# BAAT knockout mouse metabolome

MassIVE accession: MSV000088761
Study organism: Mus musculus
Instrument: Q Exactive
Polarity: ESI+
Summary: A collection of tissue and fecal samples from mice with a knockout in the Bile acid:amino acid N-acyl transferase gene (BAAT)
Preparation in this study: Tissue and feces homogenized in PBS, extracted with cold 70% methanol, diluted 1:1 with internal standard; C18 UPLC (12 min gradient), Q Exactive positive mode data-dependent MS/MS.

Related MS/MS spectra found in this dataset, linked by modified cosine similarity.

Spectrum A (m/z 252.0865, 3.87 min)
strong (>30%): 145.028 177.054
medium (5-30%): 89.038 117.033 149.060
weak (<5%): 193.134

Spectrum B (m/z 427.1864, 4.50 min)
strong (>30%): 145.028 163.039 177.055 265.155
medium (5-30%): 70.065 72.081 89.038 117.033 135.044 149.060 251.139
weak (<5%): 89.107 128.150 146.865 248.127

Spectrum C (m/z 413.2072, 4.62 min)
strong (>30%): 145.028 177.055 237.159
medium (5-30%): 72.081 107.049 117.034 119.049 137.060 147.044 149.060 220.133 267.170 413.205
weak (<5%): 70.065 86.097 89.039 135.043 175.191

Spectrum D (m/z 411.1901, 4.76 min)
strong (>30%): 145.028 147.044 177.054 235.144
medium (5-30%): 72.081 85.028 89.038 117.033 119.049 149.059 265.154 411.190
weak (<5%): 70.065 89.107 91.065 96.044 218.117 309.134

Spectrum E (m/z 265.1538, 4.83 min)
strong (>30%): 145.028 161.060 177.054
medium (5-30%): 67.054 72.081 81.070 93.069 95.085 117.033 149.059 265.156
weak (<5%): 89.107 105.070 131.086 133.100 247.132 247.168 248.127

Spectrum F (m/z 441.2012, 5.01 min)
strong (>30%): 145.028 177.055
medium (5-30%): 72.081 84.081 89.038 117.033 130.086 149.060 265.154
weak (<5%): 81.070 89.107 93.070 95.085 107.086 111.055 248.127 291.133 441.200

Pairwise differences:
F - A: 189.115 (+C12H15NO)
F - D: 30.011 (+CH2O)
F - E: 176.047 (+C10H8O3)
B - D: 15.996 (+O)
C - D: 2.017 (+H2)

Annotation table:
F: Tentative: Diferuloyl putrescine (C24H28N2O6, [M+H]+), COc1cc(C=CC(=O)NCCCCNC(=O)C=Cc2ccc(O)c(OC)c2)ccc1O, or a close isomer. Compound class: Phenols.
A: Composition C12H14NO5+; not identified further.
D: analog of F with -CH2O: C23H26N2O5 as [M+H]+ (level 3).
E: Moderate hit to Feruloylputrescine, COc1cc(C=CC(=O)NCCCCN)ccc1O; C14H20N2O3 as [M+H]+. The formula is firmer than the structure. Compound class: Phenylpropanoids and polyketides / Cinnamic acids and derivatives.
B: C23H27N2O6+; most likely C23H26N2O6 as [M+H]+. No structure assigned. Likely class: Phenols. Estimated probability 0.98.
C: C23H29N2O5+; most likely C23H28N2O5 as [M+H]+. No structure assigned. Likely class: Cinnamic acids and derivatives.
